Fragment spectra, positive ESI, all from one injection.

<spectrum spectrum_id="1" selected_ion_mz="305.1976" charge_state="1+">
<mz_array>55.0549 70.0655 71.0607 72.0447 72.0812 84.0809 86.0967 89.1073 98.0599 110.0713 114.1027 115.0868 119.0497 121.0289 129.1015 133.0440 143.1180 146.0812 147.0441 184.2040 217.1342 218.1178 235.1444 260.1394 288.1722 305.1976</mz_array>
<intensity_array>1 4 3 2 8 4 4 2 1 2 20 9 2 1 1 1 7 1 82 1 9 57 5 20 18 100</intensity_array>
<ann>"" "C4H8N+" "" "" "C4H10N+" "C5H10N+" "C5H12N+" "" "" "" "C5H12N3+" "C5H11N2O+" "" "" "" "" "C7H15N2O+" "" "C9H7O2+" "" "C13H17N2O+ (loss of C3H8N2O)" "C13H16NO2+ (loss of C3H9N3)" "C13H19N2O2+ (loss of C3H6N2)" "C14H18N3O2+ (loss of C2H7N)" "" "C16H25N4O2+ (precursor)"</ann>
</spectrum>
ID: Likely formula C16H24N4O2 ([M+H]+, ion C16H25N4O2+). Retention time: 2.6 min.

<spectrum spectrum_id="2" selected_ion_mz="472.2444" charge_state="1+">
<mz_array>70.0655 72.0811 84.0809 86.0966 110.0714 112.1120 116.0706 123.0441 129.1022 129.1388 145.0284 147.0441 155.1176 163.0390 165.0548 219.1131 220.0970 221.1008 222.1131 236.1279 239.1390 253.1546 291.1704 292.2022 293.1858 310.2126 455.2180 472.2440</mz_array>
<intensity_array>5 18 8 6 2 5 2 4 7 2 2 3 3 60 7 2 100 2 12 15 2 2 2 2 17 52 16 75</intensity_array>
<ann>"C4H8N+" "C4H10N+" "C5H10N+" "C5H12N+" "" "C7H14N+" "" "" "C6H13N2O+" "" "" "" "" "C9H7O3+" "C9H9O3+" "" "C12H14NO3+" "" "C12H16NO3+" "C13H18NO3+" "" "" "" "" "C16H25N2O3+" "C16H28N3O3+" "C25H31N2O6+ (loss of NH3)" "C25H34N3O6+ (precursor)"</ann>
</spectrum>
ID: Ion formula C25H34N3O6+; adduct and structure open. Retention time: 2.6 min.

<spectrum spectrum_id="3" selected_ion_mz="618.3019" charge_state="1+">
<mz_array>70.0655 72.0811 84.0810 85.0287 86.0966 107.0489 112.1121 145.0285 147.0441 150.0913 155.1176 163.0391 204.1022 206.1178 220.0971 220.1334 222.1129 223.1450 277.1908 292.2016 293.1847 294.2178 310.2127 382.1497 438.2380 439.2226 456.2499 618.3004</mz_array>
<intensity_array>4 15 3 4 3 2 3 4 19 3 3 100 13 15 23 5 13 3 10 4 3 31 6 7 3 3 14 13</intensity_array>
<ann>"C4H8N+" "C4H10N+" "" "" "" "" "" "" "C9H7O2+" "" "" "C9H7O3+" "C12H14NO2+" "C12H16NO2+" "C12H14NO3+" "C13H18NO2+" "C12H16NO3+" "" "C16H25N2O2+" "" "" "C16H28N3O2+" "C16H28N3O3+" "C18H24NO8+" "" "" "C25H34N3O5+" "C31H44N3O10+ (precursor)"</ann>
</spectrum>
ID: Likely formula C31H43N3O10 ([M+H]+, ion C31H44N3O10+). Retention time: 2.6 min.
Chance of each structure for C31H43N3O10 [M+H]+: O=C(C=Cc1ccc(O)c(OC2OC(CO)C(O)C(O)C2O)c1)NCCCNCCCCNC(=O)CCc1ccc(O)cc1 (in silico): 8%; O=C(C=Cc1ccc(OC2OC(CO)C(O)C(O)C2O)c(O)c1)NCCCNCCCCNC(=O)CCc1ccc(O)cc1 (in silico): 3%; O=C(C=Cc1ccc(O)c(O)c1)NCCCNCCCCNC(=O)CCc1ccc(OC2OC(CO)C(O)C(O)C2O)cc1 (in silico): 3%; not listed: 86%

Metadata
Source given for the study: environmental samples
Instrument: Q Exactive
This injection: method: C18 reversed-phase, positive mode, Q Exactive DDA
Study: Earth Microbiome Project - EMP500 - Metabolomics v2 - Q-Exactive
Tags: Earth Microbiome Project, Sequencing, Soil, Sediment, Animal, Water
